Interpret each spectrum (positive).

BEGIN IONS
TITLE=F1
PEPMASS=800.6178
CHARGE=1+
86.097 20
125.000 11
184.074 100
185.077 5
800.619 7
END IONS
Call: Ion formula C45H87NO8P+; adduct and structure open. Estimated probability 1.00. RT = 13.4 min.
Peaks:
  86.097 = C5H12N+
  125.000 = C2H6O4P+
  800.619 = precursor

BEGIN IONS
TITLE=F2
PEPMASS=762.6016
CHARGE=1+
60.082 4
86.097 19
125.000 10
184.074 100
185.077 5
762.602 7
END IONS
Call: Fragments are those of a phosphatidylcholine. Mass fits PC 34:0, C42H84NO8P, as [M+H]+. RT = 13.4 min.
Peaks:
  60.082 = C3H10N+
  86.097 = C5H12N+
  125.000 = C2H6O4P+
  762.602 = precursor

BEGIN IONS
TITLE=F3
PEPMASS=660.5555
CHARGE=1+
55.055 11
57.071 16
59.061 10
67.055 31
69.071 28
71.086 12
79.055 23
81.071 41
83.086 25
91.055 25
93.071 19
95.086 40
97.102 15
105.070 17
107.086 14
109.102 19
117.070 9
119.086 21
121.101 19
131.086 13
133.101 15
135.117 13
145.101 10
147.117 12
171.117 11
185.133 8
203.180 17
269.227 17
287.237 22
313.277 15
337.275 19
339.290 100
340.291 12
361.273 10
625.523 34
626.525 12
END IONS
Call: diacylglycerol; DG 18:1_20:4; C41H70O5; [M+NH4]+. Double-bond positions are not determined. RT = 13.4 min.
Peaks:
  55.055 = C4H7+
  57.071 = C4H9+
  67.055 = C5H7+
  69.071 = C5H9+
  71.086 = C5H11+
  79.055 = C6H7+
  81.071 = C6H9+
  83.086 = C6H11+
  91.055 = C7H7+
  93.071 = C7H9+
  95.086 = C7H11+
  97.102 = C7H13+
  105.070 = C8H9+
  107.086 = C8H11+
  109.102 = C8H13+
  117.070 = C9H9+
  119.086 = C9H11+
  121.101 = C9H13+
  131.086 = C10H11+
  133.101 = C10H13+
  135.117 = C10H15+
  145.101 = C11H13+
  147.117 = C11H15+
  171.117 = C13H15+
  185.133 = C14H17+
  203.180 = C15H23+
  269.227 = C20H29+
  287.237 = C20H31O+
  313.277 = C19H37O3+
  337.275 = C21H37O3+
  339.290 = C21H39O3+
  361.273 = C23H37O3+
  625.523 = C41H69O4+ (loss of H2O + NH3)

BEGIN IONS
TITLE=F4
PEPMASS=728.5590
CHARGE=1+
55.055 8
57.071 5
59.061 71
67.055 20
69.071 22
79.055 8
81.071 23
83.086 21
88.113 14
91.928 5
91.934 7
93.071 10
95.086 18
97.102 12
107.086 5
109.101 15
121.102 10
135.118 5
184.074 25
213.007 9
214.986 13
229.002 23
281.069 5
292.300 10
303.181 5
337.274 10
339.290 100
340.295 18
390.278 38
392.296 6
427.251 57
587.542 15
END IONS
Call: Ion formula C41H79NO7P+; adduct and structure open. Estimated probability 1.00. RT = 13.3 min.
Peaks:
  55.055 = C4H7+
  57.071 = C4H9+
  67.055 = C5H7+
  69.071 = C5H9+
  79.055 = C6H7+
  81.071 = C6H9+
  83.086 = C6H11+
  88.113 = C5H14N+
  93.071 = C7H9+
  95.086 = C7H11+
  97.102 = C7H13+
  107.086 = C8H11+
  109.101 = C8H13+
  121.102 = C9H13+
  135.118 = C10H15+
  292.300 = C20H38N+
  337.274 = C21H37O3+
  339.290 = C21H39O3+
  587.542 = C39H71O3+

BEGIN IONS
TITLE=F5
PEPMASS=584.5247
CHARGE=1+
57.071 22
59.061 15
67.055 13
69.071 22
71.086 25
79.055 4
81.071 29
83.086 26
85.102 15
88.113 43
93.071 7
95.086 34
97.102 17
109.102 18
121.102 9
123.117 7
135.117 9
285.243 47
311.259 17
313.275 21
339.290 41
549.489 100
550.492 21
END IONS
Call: Ion formula C35H70NO5+; adduct and structure open. Estimated probability 1.00. RT = 13.4 min.
Peaks:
  57.071 = C4H9+
  67.055 = C5H7+
  69.071 = C5H9+
  71.086 = C5H11+
  79.055 = C6H7+
  81.071 = C6H9+
  83.086 = C6H11+
  85.102 = C6H13+
  93.071 = C7H9+
  95.086 = C7H11+
  97.102 = C7H13+
  109.102 = C8H13+
  121.102 = C9H13+
  123.117 = C9H15+
  135.117 = C10H15+
  285.243 = C17H33O3+
  311.259 = C19H35O3+
  313.275 = C19H37O3+
  339.290 = C21H39O3+
  549.489 = C35H65O4+ (loss of H2O + NH3)

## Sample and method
Source: Homo sapiens
Mass spectrometer: Q-Exactive
Study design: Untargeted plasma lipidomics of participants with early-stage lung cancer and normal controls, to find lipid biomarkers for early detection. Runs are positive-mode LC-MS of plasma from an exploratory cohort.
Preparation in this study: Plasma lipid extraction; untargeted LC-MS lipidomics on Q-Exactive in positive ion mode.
Material: plasma
Method: positive mode LC-MS, Q-Exactive
Clinical group: normal control
Data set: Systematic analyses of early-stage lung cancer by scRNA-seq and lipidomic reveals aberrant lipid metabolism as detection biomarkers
